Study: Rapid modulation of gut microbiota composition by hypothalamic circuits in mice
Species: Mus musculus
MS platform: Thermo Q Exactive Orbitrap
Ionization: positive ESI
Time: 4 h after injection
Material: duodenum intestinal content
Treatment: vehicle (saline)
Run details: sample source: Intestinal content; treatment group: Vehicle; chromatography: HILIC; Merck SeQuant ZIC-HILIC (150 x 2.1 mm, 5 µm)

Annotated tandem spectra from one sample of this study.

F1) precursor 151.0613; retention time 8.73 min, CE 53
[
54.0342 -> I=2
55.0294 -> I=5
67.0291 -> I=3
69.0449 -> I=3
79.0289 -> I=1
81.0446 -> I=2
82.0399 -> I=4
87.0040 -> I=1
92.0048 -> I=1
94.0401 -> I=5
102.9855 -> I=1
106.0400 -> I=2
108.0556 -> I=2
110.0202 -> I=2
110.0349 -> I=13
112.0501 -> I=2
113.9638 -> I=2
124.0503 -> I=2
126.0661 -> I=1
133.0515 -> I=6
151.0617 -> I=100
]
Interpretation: Composition C6H7N4O+; not identified further. Class: Imidazopyrimidines. (p = 1.00).
Peaks: 151.0617 C6H7N4O+ (precursor); 133.0515 C6H5N4+ loss of H2O; 124.0503 C5H6N3O+ loss of HCN; 112.0501 C4H6N3O+ loss of C2HN; 110.0349 C4H4N3O+ loss of C2H3N; 108.0556 C5H6N3+ loss of HNCO; 106.0400 C5H4N3+ loss of CH3NO; 94.0401 C4H4N3+ loss of C2H3NO; 82.0399 C3H4N3+ loss of C3H3NO; 81.0446 C4H5N2+ loss of C2H2N2O; 79.0289 C4H3N2+ loss of C2H4N2O; 69.0449 C3H5N2+ loss of C3H2N2O; 67.0291 C3H3N2+ loss of C3H4N2O; 55.0294 C2H3N2+ loss of C4H4N2O; 54.0342 C3H4N+ loss of C3H3N3O

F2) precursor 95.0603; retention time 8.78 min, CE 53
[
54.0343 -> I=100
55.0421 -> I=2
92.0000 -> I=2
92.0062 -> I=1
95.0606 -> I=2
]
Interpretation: Composition C5H7N2+; not identified further. (p = 0.98).
Peaks: 95.0606 C5H7N2+ (precursor); 54.0343 C3H4N+ loss of C2H3N

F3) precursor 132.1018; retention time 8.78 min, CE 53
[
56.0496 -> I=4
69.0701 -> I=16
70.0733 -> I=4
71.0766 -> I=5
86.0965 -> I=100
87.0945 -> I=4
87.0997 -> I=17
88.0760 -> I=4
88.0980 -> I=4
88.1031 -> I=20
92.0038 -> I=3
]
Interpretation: C6H14NO2+; most likely C6H13NO2 as [M+H]+. No structure assigned. Class: Carboxylic acids and derivatives. (p = 0.97).
Peaks: 86.0965 C5H12N+ loss of CH2O2; 69.0701 C5H9+ loss of CH5NO2
Possible structures for C6H13NO2 [M+H]+ (probability): 29% Isoleucine, CCC(C)C(N)C(=O)O; 7% Leucine, CC(C)CC(N)C(=O)O; 64% other

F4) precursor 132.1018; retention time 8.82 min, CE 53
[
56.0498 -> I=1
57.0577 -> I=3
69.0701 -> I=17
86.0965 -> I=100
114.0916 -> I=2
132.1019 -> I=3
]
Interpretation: Composition C6H14NO2+; not identified further. (p = 1.00).
Peaks: 132.1019 C6H14NO2+ (precursor); 86.0965 C5H12N+ loss of CH2O2; 69.0701 C5H9+ loss of CH5NO2

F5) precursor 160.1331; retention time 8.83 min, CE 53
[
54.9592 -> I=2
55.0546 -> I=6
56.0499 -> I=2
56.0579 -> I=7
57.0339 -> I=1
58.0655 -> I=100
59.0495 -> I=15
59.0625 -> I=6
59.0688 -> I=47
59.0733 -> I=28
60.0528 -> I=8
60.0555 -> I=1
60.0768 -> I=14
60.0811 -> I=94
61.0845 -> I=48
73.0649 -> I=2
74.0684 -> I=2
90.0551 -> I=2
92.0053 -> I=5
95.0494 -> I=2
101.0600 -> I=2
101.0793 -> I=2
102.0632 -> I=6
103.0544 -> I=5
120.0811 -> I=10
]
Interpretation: Composition C8H18NO2+; not identified further. (p = 1.00).
Peaks: 60.0811 C3H10N+; 59.0495 C3H7O+; 58.0655 C3H8N+; 55.0546 C4H7+
